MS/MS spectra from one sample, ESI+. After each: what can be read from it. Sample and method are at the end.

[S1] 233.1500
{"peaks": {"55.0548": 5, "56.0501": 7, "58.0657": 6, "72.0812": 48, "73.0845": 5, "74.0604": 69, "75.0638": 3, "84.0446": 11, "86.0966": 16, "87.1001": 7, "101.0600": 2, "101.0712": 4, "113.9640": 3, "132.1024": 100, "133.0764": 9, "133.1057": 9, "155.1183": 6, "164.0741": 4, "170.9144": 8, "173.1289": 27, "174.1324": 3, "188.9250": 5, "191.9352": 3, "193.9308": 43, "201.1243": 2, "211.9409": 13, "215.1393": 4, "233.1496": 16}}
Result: Ion C10H21N2O4+, likely [M+H]+ of C10H20N2O4; structure open. Class: Carboxylic acids and derivatives. Elutes at 1.0 min.
Annotated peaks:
  55.0548 C4H7+
  56.0501 C3H6N+
  58.0657 C3H8N+
  72.0812 C4H10N+
  74.0604 C3H8NO+
  84.0446 C4H6NO+
  86.0966 C5H12N+
  132.1024 C6H14NO2+
  133.0764 C8H9N2+
  155.1183 C8H15N2O+ loss of C2H6O3
  173.1289 C8H17N2O2+ loss of C2H4O2
  215.1393 C10H19N2O3+ loss of H2O
  233.1496 precursor
Possible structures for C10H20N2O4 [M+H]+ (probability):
  COC(=O)C(NC(=O)C(N)C(C)O)C(C)C (in silico) (23%)
  something else (77%)

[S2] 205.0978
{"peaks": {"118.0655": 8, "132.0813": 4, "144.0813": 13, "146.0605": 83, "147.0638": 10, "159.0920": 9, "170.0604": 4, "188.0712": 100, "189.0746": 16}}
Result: [M+H]+ of Tryptophan (C11H12N2O2); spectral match. NC(Cc1c[nH]c2ccccc12)C(=O)O Ambiguous: O=C(O)CNCc1c[nH]c2ccccc12 fits too. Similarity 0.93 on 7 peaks. Elutes at 1.0 min.
Annotated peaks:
  118.0655 C8H8N+ loss of C3H5NO2
  132.0813 C9H10N+ loss of C2H3NO2
  144.0813 C10H10N+ loss of CH3NO2
  146.0605 C9H8NO+ loss of C2H5NO
  159.0920 C10H11N2+ loss of CH2O2
  170.0604 C11H8NO+ loss of H2O + NH3
  188.0712 C11H10NO2+ loss of NH3

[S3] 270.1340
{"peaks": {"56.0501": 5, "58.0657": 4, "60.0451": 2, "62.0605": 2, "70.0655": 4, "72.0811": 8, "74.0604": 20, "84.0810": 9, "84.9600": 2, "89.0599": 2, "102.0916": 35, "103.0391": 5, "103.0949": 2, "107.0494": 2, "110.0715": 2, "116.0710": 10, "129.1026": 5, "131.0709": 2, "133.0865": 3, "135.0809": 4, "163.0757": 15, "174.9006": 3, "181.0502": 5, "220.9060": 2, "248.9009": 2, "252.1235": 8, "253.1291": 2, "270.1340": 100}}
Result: Ion C13H20NO5+, likely [M+H]+ of C13H19NO5; structure open. Elutes at 1.0 min.
Annotated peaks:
  56.0501 C3H6N+
  58.0657 C3H8N+
  60.0451 C2H6NO+
  62.0605 C2H8NO+
  70.0655 C4H8N+
  72.0811 C4H10N+
  74.0604 C3H8NO+
  84.0810 C5H10N+
  89.0599 C4H9O2+
  102.0916 C5H12NO+
  103.0391 C4H7O3+
  107.0494 C7H7O+
  116.0710 C5H10NO2+
  131.0709 C6H11O3+
  133.0865 C6H13O3+
  135.0809 C9H11O+
  163.0757 C10H11O2+
  181.0502 C9H9O4+ loss of C4H11NO
  252.1235 C13H18NO4+ loss of H2O
  270.1340 precursor

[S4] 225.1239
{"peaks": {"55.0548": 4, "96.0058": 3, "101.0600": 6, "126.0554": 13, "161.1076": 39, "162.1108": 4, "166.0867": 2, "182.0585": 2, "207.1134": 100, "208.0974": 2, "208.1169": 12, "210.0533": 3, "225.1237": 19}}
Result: Ion C11H17N2O3+, likely [M+H]+ of C11H16N2O3; structure open. Elutes at 1.0 min.
Annotated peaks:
  101.0600 C5H9O2+
  126.0554 C6H8NO2+ loss of C5H9NO
  161.1076 C10H13N2+ loss of CH2O2 + H2O
  207.1134 C11H15N2O2+ loss of H2O
  225.1237 precursor

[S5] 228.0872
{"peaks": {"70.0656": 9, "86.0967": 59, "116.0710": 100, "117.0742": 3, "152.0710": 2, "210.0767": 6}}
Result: Ion C10H14NO5+, likely [M+H]+ of C10H13NO5; structure open. Elutes at 1.0 min.
Annotated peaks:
  70.0656 C4H8N+
  116.0710 C5H10NO2+
  210.0767 C10H12NO4+ loss of H2O

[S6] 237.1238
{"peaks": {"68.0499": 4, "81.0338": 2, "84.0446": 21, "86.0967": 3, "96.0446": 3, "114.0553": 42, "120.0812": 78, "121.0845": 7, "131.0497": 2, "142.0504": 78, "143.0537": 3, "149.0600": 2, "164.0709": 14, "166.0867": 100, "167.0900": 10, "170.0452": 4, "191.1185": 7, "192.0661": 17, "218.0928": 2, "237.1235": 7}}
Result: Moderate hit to Ala-phe, c1ccc(CC(NC(=O)C(C)N)C(=O)O)cc1; C12H16N2O3 as [M+H]+. The formula is firmer than the structure. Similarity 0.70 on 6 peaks. Elutes at 1.1 min.
Annotated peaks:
  120.0812 C8H10N+
  131.0497 C9H7O+
  149.0600 C9H9O2+ loss of C3H8N2O
  166.0867 C9H12NO2+ loss of C3H5NO
  191.1185 C11H15N2O+ loss of CH2O2
  237.1235 precursor

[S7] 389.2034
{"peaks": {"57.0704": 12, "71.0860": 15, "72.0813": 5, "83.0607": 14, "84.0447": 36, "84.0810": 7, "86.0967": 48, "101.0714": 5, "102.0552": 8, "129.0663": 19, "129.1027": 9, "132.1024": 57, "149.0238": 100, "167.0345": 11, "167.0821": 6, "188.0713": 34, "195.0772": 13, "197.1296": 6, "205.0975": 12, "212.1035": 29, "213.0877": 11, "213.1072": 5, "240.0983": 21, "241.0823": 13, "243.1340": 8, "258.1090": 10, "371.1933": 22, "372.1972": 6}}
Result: Ion C16H29N4O7+, likely [M+H]+ of C16H28N4O7; structure open. Elutes at 1.1 min.
Annotated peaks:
  57.0704 C4H9+
  71.0860 C5H11+
  72.0813 C4H10N+
  83.0607 C4H7N2+
  84.0447 C4H6NO+
  84.0810 C5H10N+
  86.0967 C5H12N+
  101.0714 C4H9N2O+
  102.0552 C4H8NO2+
  129.0663 C5H9N2O2+
  129.1027 C6H13N2O+
  132.1024 C6H14NO2+
  149.0238 C8H5O3+
  167.0345 C8H7O4+
  167.0821 C8H11N2O2+
  188.0713 C11H10NO2+
  195.0772 C9H11N2O3+
  197.1296 C10H17N2O2+
  205.0975 C11H13N2O2+
  212.1035 C9H14N3O3+
  213.0877 C9H13N2O4+
  240.0983 C10H14N3O4+
  241.0823 C10H13N2O5+
  243.1340 C11H19N2O4+
  258.1090 C10H16N3O5+
  371.1933 C16H27N4O6+ loss of H2O
Possible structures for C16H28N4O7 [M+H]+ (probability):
  Glu-Gln-Leu, CC(C)CC(NC(=O)C(CCC(N)=O)NC(=O)C(N)CCC(=O)O)C(=O)O (18%)
  Gln-Glu-Leu, CC(C)CC(NC(=O)C(CCC(=O)O)NC(=O)C(N)CCC(N)=O)C(=O)O (6%)
  Glu-Gln-Ile, CCC(C)C(NC(=O)C(CCC(N)=O)NC(=O)C(N)CCC(=O)O)C(=O)O (4%)
  something else (72%)

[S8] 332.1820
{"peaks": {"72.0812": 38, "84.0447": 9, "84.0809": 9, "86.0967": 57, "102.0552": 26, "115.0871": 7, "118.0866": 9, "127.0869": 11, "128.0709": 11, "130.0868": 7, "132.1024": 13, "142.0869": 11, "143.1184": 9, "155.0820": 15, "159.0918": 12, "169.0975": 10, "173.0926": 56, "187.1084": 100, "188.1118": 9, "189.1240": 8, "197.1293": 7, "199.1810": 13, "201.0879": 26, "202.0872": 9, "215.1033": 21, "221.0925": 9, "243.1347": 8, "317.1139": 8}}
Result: Ion C14H26N3O6+, likely [M+H]+ of C14H25N3O6; structure open. Elutes at 1.1 min.
Annotated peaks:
  72.0812 C4H10N+
  84.0447 C4H6NO+
  84.0809 C5H10N+
  86.0967 C5H12N+
  102.0552 C4H8NO2+
  115.0871 C5H11N2O+
  118.0866 C5H12NO2+
  127.0869 C6H11N2O+
  128.0709 C6H10NO2+
  130.0868 C6H12NO2+
  132.1024 C6H14NO2+
  142.0869 C7H12NO2+
  143.1184 C7H15N2O+
  155.0820 C7H11N2O2+
  159.0918 C10H11N2+
  169.0975 C8H13N2O2+
  173.0926 C7H13N2O3+
  187.1084 C8H15N2O3+
  189.1240 C8H17N2O3+
  197.1293 C10H17N2O2+
  199.1810 C11H23N2O+
  201.0879 C8H13N2O4+
  202.0872 C12H12NO2+
  215.1033 C9H15N2O4+
  221.0925 C11H13N2O3+
  243.1347 C11H19N2O4+ loss of C3H7NO2
Possible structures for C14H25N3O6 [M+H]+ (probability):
  Asp-Val-Val, CC(C)C(NC(=O)C(NC(=O)C(N)CC(=O)O)C(C)C)C(=O)O (14%)
  something else (86%)

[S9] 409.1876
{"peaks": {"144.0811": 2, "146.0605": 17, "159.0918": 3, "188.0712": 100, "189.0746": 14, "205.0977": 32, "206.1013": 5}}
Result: Ion formula C22H25N4O4+; adduct and structure open. Elutes at 1.1 min.
Annotated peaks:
  146.0605 C9H8NO+
  188.0712 C11H10NO2+
  205.0977 C11H13N2O2+
Possible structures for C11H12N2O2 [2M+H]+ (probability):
  Tryptophan, NC(Cc1c[nH]c2ccccc12)C(=O)O (30%)
  something else (70%)

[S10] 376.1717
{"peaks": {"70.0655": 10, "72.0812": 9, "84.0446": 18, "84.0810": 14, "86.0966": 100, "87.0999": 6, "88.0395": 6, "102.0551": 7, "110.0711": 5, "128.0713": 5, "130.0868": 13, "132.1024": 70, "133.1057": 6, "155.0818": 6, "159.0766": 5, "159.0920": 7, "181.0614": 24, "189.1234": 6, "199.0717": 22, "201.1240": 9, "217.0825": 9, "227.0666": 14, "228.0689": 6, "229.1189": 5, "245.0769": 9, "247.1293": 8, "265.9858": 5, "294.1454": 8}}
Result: Ion C15H26N3O8+, likely [M+H]+ of C15H25N3O8; structure open. Elutes at 1.1 min.
Annotated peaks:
  70.0655 C4H8N+
  72.0812 C4H10N+
  84.0446 C4H6NO+
  84.0810 C5H10N+
  86.0966 C5H12N+
  88.0395 C3H6NO2+
  102.0551 C4H8NO2+
  110.0711 C5H8N3+
  128.0713 C6H10NO2+
  130.0868 C6H12NO2+
  132.1024 C6H14NO2+
  155.0818 C7H11N2O2+
  159.0766 C6H11N2O3+
  159.0920 C10H11N2+
  181.0614 C8H9N2O3+
  189.1234 C8H17N2O3+
  199.0717 C8H11N2O4+
  201.1240 C9H17N2O3+
  217.0825 C8H13N2O5+
  227.0666 C9H11N2O5+
  229.1189 C10H17N2O4+
  245.0769 C9H13N2O6+
  247.1293 C10H19N2O5+
  294.1454 C14H20N3O4+ loss of CH6O4
Possible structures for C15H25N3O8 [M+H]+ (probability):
  Glu-Asp-Ile, CCC(C)C(NC(=O)C(CC(=O)O)NC(=O)C(N)CCC(=O)O)C(=O)O (6%)
  Glu-Asp-Leu, CC(C)CC(NC(=O)C(CC(=O)O)NC(=O)C(N)CCC(=O)O)C(=O)O (4%)
  something else (90%)

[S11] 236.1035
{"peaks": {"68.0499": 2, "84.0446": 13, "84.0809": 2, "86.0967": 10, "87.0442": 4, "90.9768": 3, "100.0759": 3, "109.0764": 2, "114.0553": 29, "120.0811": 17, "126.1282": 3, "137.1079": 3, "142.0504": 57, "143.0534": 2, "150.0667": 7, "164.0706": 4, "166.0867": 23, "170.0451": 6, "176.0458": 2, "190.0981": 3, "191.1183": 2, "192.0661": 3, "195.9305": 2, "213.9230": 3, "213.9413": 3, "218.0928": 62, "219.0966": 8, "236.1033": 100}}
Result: Ion C11H14N3O3+, likely [M+H]+ of C11H13N3O3; structure open. Elutes at 1.1 min.
Annotated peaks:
  84.0446 C4H6NO+
  87.0442 C4H7O2+
  100.0759 C5H10NO+
  114.0553 C5H8NO2+
  120.0811 C8H10N+
  137.1079 C8H13N2+ loss of C3HNO3
  142.0504 C6H8NO3+ loss of C5H6N2
  150.0667 C7H8N3O+ loss of C4H6O2
  164.0706 C9H10NO2+ loss of C2H4N2O
  166.0867 C9H12NO2+ loss of C2H2N2O
  190.0981 C10H12N3O+ loss of CH2O2
  192.0661 C10H10NO3+ loss of CH4N2
  218.0928 C11H12N3O2+ loss of H2O
  236.1033 precursor
Possible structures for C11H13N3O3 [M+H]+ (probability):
  4-[(2-oxo-1,3-dihydrobenzimidazol-5-yl)amino]butanoic acid, O=C(O)CCCNc1ccc2[nH]c(=O)[nH]c2c1 (17%)
  something else (83%)

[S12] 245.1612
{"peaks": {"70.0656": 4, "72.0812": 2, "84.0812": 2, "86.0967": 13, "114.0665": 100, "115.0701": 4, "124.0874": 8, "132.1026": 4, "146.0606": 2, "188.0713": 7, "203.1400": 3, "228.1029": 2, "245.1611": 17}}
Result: Ion C10H21N4O3+, likely [M+H]+ of C10H20N4O3; structure open. Elutes at 1.1 min.
Annotated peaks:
  86.0967 C5H12N+
  114.0665 C4H8N3O+
  124.0874 C6H10N3+
  245.1611 precursor
Possible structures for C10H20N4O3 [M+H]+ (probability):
  CCC(C)C(NC(=O)CN(C)C(=N)N)C(=O)O (6%)
  CC(C)CC(NC(=O)CN(C)C(=N)N)C(=O)O (6%)
  something else (88%)

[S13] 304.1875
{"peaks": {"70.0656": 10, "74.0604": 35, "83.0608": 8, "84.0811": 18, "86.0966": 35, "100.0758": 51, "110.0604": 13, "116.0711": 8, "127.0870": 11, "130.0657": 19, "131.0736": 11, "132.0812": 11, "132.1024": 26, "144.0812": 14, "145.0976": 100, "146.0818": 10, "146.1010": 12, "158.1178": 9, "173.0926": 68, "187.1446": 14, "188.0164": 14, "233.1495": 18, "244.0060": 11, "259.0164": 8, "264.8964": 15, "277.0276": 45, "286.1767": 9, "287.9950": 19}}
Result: Ion C13H26N3O5+, likely [M+H]+ of C13H25N3O5; structure open. Elutes at 1.1 min.
Annotated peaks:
  70.0656 C4H8N+
  74.0604 C3H8NO+
  83.0608 C4H7N2+
  84.0811 C5H10N+
  86.0966 C5H12N+
  100.0758 C5H10NO+
  110.0604 C6H8NO+
  116.0711 C5H10NO2+
  127.0870 C6H11N2O+
  130.0657 C9H8N+
  131.0736 C9H9N+•
  132.0812 C9H10N+
  132.1024 C6H14NO2+
  144.0812 C10H10N+
  145.0976 C6H13N2O2+
  146.0818 C6H12NO3+
  158.1178 C8H16NO2+
  173.0926 C7H13N2O3+
  187.1446 C9H19N2O2+
  233.1495 C10H21N2O4+ loss of C3H5NO
  286.1767 C13H24N3O4+ loss of H2O
Possible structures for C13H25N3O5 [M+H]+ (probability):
  Ala-Thr-Leu, CC(C)CC(NC(=O)C(NC(=O)C(C)N)C(C)O)C(=O)O (8%)
  Ala-Thr-Ile, CCC(C)C(NC(=O)C(NC(=O)C(C)N)C(C)O)C(=O)O (5%)
  something else (87%)

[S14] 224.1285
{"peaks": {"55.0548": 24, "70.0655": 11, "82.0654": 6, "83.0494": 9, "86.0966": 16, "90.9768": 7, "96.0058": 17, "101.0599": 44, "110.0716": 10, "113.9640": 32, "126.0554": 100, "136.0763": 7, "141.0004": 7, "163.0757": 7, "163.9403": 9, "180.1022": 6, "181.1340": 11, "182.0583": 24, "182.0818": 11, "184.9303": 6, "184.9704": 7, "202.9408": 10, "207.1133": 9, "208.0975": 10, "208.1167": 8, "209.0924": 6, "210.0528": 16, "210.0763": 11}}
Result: Ion formula C12H18NO3+; adduct and structure open. Elutes at 1.1 min.
Annotated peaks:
  55.0548 C4H7+
  70.0655 C4H8N+
  82.0654 C5H8N+
  83.0494 C5H7O+
  86.0966 C5H12N+
  101.0599 C5H9O2+
  126.0554 C6H8NO2+ loss of C6H10O
  136.0763 C8H10NO+ loss of C4H8O2
  163.0757 C10H11O2+ loss of C2H7NO
  180.1022 C10H14NO2+ loss of C2H4O
  182.0818 C9H12NO3+ loss of C3H6
  208.0975 C11H14NO3+ loss of CH4

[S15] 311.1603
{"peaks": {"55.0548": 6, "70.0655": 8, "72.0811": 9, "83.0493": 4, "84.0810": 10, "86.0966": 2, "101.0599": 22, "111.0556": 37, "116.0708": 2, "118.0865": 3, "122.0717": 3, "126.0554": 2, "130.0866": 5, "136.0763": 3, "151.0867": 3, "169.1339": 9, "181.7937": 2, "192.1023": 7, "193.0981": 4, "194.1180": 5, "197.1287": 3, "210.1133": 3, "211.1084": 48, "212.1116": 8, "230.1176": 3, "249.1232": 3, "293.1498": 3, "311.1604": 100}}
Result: C15H23N2O5+ fits the precursor and fragments; [M+H]+ of C15H22N2O5. Structure not assigned. Elutes at 1.1 min.
Annotated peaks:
  55.0548 C4H7+
  70.0655 C4H8N+
  72.0811 C4H10N+
  83.0493 C5H7O+
  84.0810 C5H10N+
  86.0966 C5H12N+
  101.0599 C5H9O2+
  111.0556 C5H7N2O+
  116.0708 C5H10NO2+
  118.0865 C5H12NO2+
  126.0554 C6H8NO2+
  130.0866 C6H12NO2+
  136.0763 C8H10NO+
  151.0867 C8H11N2O+
  169.1339 C9H17N2O+
  192.1023 C11H14NO2+
  193.0981 C10H13N2O2+
  194.1180 C11H16NO2+
  197.1287 C10H17N2O2+
  210.1133 C11H16NO3+
  211.1084 C10H15N2O3+
  230.1176 C14H16NO2+ loss of CH7NO3
  249.1232 C13H17N2O3+ loss of C2H6O2
  293.1498 C15H21N2O4+ loss of H2O
  311.1604 precursor

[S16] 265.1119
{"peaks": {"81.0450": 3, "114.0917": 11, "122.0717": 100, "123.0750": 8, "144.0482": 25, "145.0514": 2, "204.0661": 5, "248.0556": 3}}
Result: Ion formula C12H17N4OS+; adduct and structure open. Class: Diazines. Elutes at 1.2 min.
Annotated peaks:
  114.0917 C6H12NO+
  122.0717 C6H8N3+
  144.0482 C6H10NOS+

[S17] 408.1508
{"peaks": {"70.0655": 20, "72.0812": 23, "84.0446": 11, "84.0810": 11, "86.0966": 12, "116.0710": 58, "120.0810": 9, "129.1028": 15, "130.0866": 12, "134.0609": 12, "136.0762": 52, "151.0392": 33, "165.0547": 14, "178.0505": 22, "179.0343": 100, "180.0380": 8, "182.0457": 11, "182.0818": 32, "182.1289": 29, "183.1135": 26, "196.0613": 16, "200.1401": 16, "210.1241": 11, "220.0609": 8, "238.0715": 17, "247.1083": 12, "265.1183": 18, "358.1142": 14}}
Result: Ion C16H26NO11+, likely [M+H]+ of C16H25NO11; structure open. Elutes at 1.2 min.
Annotated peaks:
  70.0655 C4H8N+
  72.0812 C4H10N+
  84.0446 C4H6NO+
  84.0810 C5H10N+
  86.0966 C5H12N+
  116.0710 C5H10NO2+
  120.0810 C8H10N+
  130.0866 C6H12NO2+
  134.0609 C8H8NO+
  136.0762 C8H10NO+
  151.0392 C8H7O3+
  165.0547 C9H9O3+
  178.0505 C9H8NO3+
  179.0343 C9H7O4+
  182.0457 C8H8NO4+
  182.0818 C9H12NO3+
  196.0613 C9H10NO4+
  220.0609 C11H10NO4+
  358.1142 C15H20NO9+ loss of CH6O2
Possible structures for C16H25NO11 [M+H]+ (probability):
  COC1(C(=O)O)CC(O)C(NC(C)=O)C(C(OC(C)=O)C(O)COC(C)=O)O1 (in silico) (6%)
  COC1(C(=O)O)CC(OC(C)=O)C(NC(C)=O)C(C(O)C(O)COC(C)=O)O1 (3%)
  COC(COC(C)=O)C(OC(C)=O)C1OC(O)(C(=O)O)CC(O)C1NC(C)=O (in silico) (3%)
  something else (88%)

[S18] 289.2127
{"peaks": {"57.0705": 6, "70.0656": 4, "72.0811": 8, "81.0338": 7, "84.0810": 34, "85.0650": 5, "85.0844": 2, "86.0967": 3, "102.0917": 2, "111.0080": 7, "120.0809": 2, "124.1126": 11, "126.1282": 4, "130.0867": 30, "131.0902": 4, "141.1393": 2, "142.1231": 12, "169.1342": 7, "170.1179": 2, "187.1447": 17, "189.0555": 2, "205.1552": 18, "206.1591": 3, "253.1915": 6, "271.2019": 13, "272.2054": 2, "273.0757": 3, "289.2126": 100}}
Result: Ion C14H29N2O4+, likely [M+H]+ of C14H28N2O4; structure open. Elutes at 1.2 min.
Annotated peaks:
  57.0705 C4H9+
  70.0656 C4H8N+
  72.0811 C4H10N+
  81.0338 C5H5O+
  84.0810 C5H10N+
  85.0650 C5H9O+
  86.0967 C5H12N+
  102.0917 C5H12NO+
  111.0080 C5H3O3+
  120.0809 C8H10N+
  124.1126 C8H14N+
  126.1282 C8H16N+
  130.0867 C6H12NO2+
  141.1393 C8H17N2+
  142.1231 C8H16NO+
  169.1342 C9H17N2O+
  170.1179 C9H16NO2+
  187.1447 C9H19N2O2+
  205.1552 C9H21N2O3+ loss of C5H8O
  253.1915 C14H25N2O2+ loss of 2 H2O
  271.2019 C14H27N2O3+ loss of H2O
  289.2126 precursor

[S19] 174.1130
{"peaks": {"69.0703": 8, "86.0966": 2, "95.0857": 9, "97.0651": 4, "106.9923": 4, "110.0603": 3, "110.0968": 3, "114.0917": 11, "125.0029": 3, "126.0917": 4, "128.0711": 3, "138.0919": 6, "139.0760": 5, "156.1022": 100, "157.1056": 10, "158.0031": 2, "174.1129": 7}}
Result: Ion C8H16NO3+, likely [M+H]+ of C8H15NO3; structure open. Elutes at 1.2 min.
Annotated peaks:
  69.0703 C5H9+
  95.0857 C7H11+ loss of CH5NO3
  97.0651 C6H9O+ loss of C2H7NO2
  114.0917 C6H12NO+ loss of C2H4O2
  138.0919 C8H12NO+ loss of 2 H2O
  139.0760 C8H11O2+ loss of H2O + NH3
  156.1022 C8H14NO2+ loss of H2O
  174.1129 precursor
Possible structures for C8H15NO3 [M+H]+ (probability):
  8-amino-3-oxooctanoic acid, NCCCCCC(=O)CC(=O)O (10%)
  something else (90%)

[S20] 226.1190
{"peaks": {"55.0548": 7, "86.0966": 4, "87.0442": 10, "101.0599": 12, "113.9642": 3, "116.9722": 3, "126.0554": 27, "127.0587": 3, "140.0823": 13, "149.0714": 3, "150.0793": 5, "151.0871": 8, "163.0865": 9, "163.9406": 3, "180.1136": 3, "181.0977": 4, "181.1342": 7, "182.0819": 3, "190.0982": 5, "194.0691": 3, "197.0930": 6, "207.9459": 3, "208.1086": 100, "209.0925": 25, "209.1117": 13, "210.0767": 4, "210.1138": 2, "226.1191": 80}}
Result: Ion C10H16N3O3+, likely [M+H]+ of C10H15N3O3; structure open. Elutes at 1.2 min.
Annotated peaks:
  55.0548 C4H7+
  86.0966 C5H12N+
  87.0442 C4H7O2+
  101.0599 C5H9O2+
  126.0554 C6H8NO2+
  140.0823 C6H10N3O+ loss of C4H6O2
  151.0871 C8H11N2O+ loss of C2H5NO2
  163.0865 C9H11N2O+ loss of CH5NO2
  190.0982 C10H12N3O+ loss of 2 H2O
  197.0930 C9H13N2O3+ loss of CH3N
  208.1086 C10H14N3O2+ loss of H2O
  209.0925 C10H13N2O3+ loss of NH3
  226.1191 precursor

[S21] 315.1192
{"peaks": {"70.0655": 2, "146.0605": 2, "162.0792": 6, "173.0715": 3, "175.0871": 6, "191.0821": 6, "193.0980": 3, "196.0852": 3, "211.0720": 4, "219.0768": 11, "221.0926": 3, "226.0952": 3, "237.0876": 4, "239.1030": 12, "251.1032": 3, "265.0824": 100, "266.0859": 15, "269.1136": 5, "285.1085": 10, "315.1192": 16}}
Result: Ion C13H19N2O7+, likely [M+H]+ of C13H18N2O7; structure open. Elutes at 1.2 min.
Annotated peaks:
  175.0871 C10H11N2O+
  191.0821 C10H11N2O2+
  219.0768 C11H11N2O3+ loss of C2H8O4
  237.0876 C11H13N2O4+ loss of C2H6O3
  239.1030 C11H15N2O4+ loss of C2H4O3
  265.0824 C12H13N2O5+ loss of CH6O2
  269.1136 C12H17N2O5+ loss of CH2O2
  285.1085 C12H17N2O6+ loss of CH2O
  315.1192 precursor
Possible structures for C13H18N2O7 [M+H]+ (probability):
  COC1=C(NC(CO)C(=O)O)C=C(CO)CC1=NCC(=O)O (in silico) (11%)
  something else (89%)

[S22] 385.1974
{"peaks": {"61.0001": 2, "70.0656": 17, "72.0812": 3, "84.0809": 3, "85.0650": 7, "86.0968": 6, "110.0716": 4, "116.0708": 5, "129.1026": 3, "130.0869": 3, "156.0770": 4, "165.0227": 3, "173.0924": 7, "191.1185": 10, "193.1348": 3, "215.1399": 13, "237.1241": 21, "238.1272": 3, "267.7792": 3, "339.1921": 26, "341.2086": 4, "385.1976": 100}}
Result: Level 4: C18H28N2O7 | [M+H]+. Elutes at 1.3 min.
Annotated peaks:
  70.0656 C4H8N+
  72.0812 C4H10N+
  84.0809 C5H10N+
  85.0650 C5H9O+
  86.0968 C5H12N+
  116.0708 C5H10NO2+
  129.1026 C6H13N2O+
  130.0869 C6H12NO2+
  173.0924 C7H13N2O3+
  191.1185 C11H15N2O+
  193.1348 C11H17N2O+
  215.1399 C10H19N2O3+
  237.1241 C12H17N2O3+
  339.1921 C17H27N2O5+ loss of CH2O2
  341.2086 C17H29N2O5+ loss of CO2
  385.1976 precursor

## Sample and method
MS platform: maXis II
Run type: standard
Project: Foodomics - Workshop Dataset
